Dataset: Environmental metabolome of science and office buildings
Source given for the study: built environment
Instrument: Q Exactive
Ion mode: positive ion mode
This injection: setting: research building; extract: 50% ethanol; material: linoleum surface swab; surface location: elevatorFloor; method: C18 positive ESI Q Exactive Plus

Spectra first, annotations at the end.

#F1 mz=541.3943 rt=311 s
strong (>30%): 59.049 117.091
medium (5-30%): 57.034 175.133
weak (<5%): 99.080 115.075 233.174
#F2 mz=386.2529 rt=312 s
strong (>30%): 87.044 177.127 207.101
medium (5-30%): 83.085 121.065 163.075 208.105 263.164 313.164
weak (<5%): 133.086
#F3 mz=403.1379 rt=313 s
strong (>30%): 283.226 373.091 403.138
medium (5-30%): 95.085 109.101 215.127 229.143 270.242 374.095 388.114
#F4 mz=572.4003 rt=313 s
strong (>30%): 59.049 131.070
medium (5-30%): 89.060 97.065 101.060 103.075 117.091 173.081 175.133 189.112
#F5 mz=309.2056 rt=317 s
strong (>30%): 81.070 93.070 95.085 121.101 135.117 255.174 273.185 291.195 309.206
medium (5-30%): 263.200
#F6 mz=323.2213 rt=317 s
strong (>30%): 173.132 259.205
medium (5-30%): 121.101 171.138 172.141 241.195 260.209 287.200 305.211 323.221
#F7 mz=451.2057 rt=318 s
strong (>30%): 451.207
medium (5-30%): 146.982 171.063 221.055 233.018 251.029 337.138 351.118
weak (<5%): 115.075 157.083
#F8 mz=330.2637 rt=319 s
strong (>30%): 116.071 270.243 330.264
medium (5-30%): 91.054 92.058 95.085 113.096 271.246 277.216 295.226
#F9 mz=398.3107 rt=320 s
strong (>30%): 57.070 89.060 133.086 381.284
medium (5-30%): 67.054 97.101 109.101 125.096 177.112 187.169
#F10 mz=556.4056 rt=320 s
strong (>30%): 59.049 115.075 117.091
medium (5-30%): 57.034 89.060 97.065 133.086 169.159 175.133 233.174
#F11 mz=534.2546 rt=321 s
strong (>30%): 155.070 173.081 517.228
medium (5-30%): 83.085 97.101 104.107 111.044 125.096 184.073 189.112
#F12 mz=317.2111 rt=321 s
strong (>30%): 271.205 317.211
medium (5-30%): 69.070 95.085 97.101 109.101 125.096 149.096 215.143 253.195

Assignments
F1 (541.3943): [M+H]+, C27H56O10, CC(O)COC(C)COC(C)COC(C)COC(C)COC(C)COC(C)COC(C)COC(C)CO, PPG (9) [level 2].
Fragment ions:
  m/z 233.174 C12H25O4+
  m/z 175.133 C9H19O3+
  m/z 117.091 C6H13O2+
  m/z 115.075 C6H11O2+
  m/z 99.080 C6H11O+
  m/z 59.049 C3H7O+
  m/z 57.034 C3H5O+
F2 (386.2529): Ion C20H36NO6+, likely [M+NH4]+ of C20H32O6; structure open. Estimated probability 0.93.
Fragment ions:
  m/z 313.164 C16H25O6+ (C4H11N lost)
  m/z 207.101 C12H15O3+
  m/z 177.127 C12H17O+
  m/z 163.075 C10H11O2+
  m/z 121.065 C8H9O+
  m/z 87.044 C4H7O2+
  m/z 83.085 C6H11+
Candidates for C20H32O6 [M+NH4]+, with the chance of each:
  Cc1cc(CCC(=O)OCCOCCOCCO)cc(C(C)(C)C)c1O 49%
  none of these 51%
F3 (403.1379): Ion C21H23O8+, likely [M+H]+ of C21H22O8; structure open. Estimated probability 0.90.
Fragment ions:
  m/z 403.138 C21H23O8+ precursor
  m/z 388.114 C20H20O8+•
  m/z 373.091 C19H17O8+ (C2H6 lost)
  m/z 109.101 C8H13+
  m/z 95.085 C7H11+
Candidates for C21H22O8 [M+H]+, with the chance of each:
  COc1ccc(OC)c(-c2cc(=O)c3c(OC)c(OC)c(OC)c(OC)c3o2)c1 7%
  Hexamethylquercetagetin, COc1ccc(-c2oc3cc(OC)c(OC)c(OC)c3c(=O)c2OC)cc1OC 6%
  Nobiletin, COc1ccc(-c2cc(=O)c3c(OC)c(OC)c(OC)c(OC)c3o2)cc1OC 5%
  none of these 82%
F4 (572.4003): Ion C27H58NO11+, likely [M+NH4]+ of C27H54O11; structure open.
Fragment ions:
  m/z 189.112 C9H17O4+
  m/z 175.133 C9H19O3+
  m/z 173.081 C8H13O4+
  m/z 131.070 C6H11O3+
  m/z 117.091 C6H13O2+
  m/z 103.075 C5H11O2+
  m/z 101.060 C5H9O2+
  m/z 97.065 C6H9O+
  m/z 89.060 C4H9O2+
  m/z 59.049 C3H7O+
Candidates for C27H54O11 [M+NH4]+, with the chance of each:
  CC(O)COC(C)COC(C)COC(C)COC(C)COC(C)COC(C)COC(C)COC(C)C(=O)O (in silico) 10%
  CC(O)COC(C)COC(C)COC(C)C(=O)OC(C)COC(C)COC(C)COC(C)COC(C)CO 8%
  CC(O)COC(C)COC(C)COC(C)COC(C)COC(C)COC(C)COC(C)COCCC(=O)O 7%
  none of these 75%
F5 (309.2056): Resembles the [M+H-H2O]+ spectrum of FA 18:2;O3 (m/z 311.2217); the precursor differs by -H2. Ion formula C18H29O4+. Treat the relationship as a lead only.
Fragment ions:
  m/z 309.206 C18H29O4+ precursor
  m/z 291.195 C18H27O3+ (H2O lost)
  m/z 273.185 C18H25O2+ (2 H2O lost)
  m/z 255.174 C18H23O+ (3 H2O lost)
  m/z 135.117 C10H15+
  m/z 121.101 C9H13+
  m/z 95.085 C7H11+
  m/z 93.070 C7H9+
  m/z 81.070 C6H9+
F6 (323.2213): Ion formula C19H31O4+; adduct and structure open. Estimated probability 0.99.
Fragment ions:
  m/z 323.221 C19H31O4+ precursor
  m/z 305.211 C19H29O3+ (H2O lost)
  m/z 287.200 C19H27O2+ (2 H2O lost)
  m/z 259.205 C18H27O+ (CH2O2 + H2O lost)
  m/z 241.195 C18H25+ (CH6O4 lost)
  m/z 173.132 C13H17+
  m/z 171.138 C10H19O2+
  m/z 121.101 C9H13+
F7 (451.2057): Ion C18H37NaO9P+, likely [M+Na]+ of C18H37O9P; structure open.
Fragment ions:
  m/z 451.207 C18H37NaO9P+ precursor
  m/z 351.118 C12H25NaO8P+
  m/z 337.138 C12H27NaO7P+
  m/z 251.029 C6H13NaO7P+
  m/z 233.018 C6H11NaO6P+
  m/z 221.055 C6H15NaO5P+
  m/z 171.063 C6H12NaO4+
  m/z 157.083 C6H14NaO3+
  m/z 146.982 C2H5NaO4P+
  m/z 115.075 C6H11O2+
Candidates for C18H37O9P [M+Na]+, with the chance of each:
  4-[2-[bis(2-butoxyethoxy)phosphoryloxy]ethoxy]butanoic acid, CCCCOCCOP(=O)(OCCOCCCC)OCCOCCCC(=O)O 16%
  none of these 84%
F8 (330.2637): Ion C18H36NO4+, likely [M+H]+ of C18H35NO4; structure open.
Fragment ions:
  m/z 330.264 C18H36NO4+ precursor
  m/z 295.226 C18H31O3+ (H2O + NH3 lost)
  m/z 277.216 C18H29O2+ (2 H2O + NH3 lost)
  m/z 270.243 C16H32NO2+ (C2H4O2 lost)
  m/z 116.071 C5H10NO2+
  m/z 113.096 C7H13O+
  m/z 95.085 C7H11+
  m/z 91.054 C7H7+
Candidates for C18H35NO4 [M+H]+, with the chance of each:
  CCCCCCCCCCCCNC(C(=O)O)C(C)OC(C)=O 22%
  3-[2-carboxyethyl(dodecyl)amino]propanoic acid, CCCCCCCCCCCCN(CCC(=O)O)CCC(=O)O 9%
  none of these 69%
F9 (398.3107): Ion C19H44NO7+, likely [M+NH4]+ of C19H40O7; structure open. Likely class: Organooxygen compounds. Estimated probability 1.00.
Fragment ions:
  m/z 381.284 C19H41O7+ (NH3 lost)
  m/z 187.169 C11H23O2+
  m/z 177.112 C8H17O4+
  m/z 125.096 C8H13O+
  m/z 109.101 C8H13+
  m/z 97.101 C7H13+
  m/z 89.060 C4H9O2+
  m/z 67.054 C5H7+
  m/z 57.070 C4H9+
Candidates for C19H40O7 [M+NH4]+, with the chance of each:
  CCCCCCCOCCOCCOCCOCCOCCOCCO 26%
  none of these 74%
F10 (556.4056): Ion C27H58NO10+, likely [M+NH4]+ of C27H54O10; structure open. Estimated probability 0.92.
Fragment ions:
  m/z 233.174 C12H25O4+
  m/z 175.133 C9H19O3+
  m/z 169.159 C11H21O+
  m/z 117.091 C6H13O2+
  m/z 115.075 C6H11O2+
  m/z 97.065 C6H9O+
  m/z 89.060 C4H9O2+
  m/z 59.049 C3H7O+
  m/z 57.034 C3H5O+
Candidates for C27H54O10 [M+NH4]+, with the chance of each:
  CC(O)COC(C)COC(C)COC(C)COC(C)COC(C)COC(C)COC(C)COCC1CO1 (in silico) 11%
  CC(CO)OCC(C)OCC(C)OCC(C)OCC(C)OCC(C)OCC(C)OCC(C)OCC1CO1 (in silico) 3%
  none of these 86%
F11 (534.2546): Ion formula C24H40NO12+; adduct and structure open. Estimated probability 0.93.
Fragment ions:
  m/z 517.228 C24H37O12+ (NH3 lost)
  m/z 189.112 C9H17O4+
  m/z 184.073 C9H12O4+•
  m/z 173.081 C8H13O4+
  m/z 155.070 C8H11O3+
  m/z 125.096 C8H13O+
  m/z 111.044 C6H7O2+
  m/z 97.101 C7H13+
  m/z 83.085 C6H11+
F12 (317.2111): Ion formula C20H29O3+; adduct and structure open. Estimated probability 1.00.
Fragment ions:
  m/z 317.211 C20H29O3+ precursor
  m/z 271.205 C19H27O+ (CH2O2 lost)
  m/z 253.195 C19H25+ (CH2O2 + H2O lost)
  m/z 215.143 C15H19O+
  m/z 149.096 C10H13O+
  m/z 125.096 C8H13O+
  m/z 109.101 C8H13+
  m/z 97.101 C7H13+
  m/z 95.085 C7H11+
  m/z 69.070 C5H9+
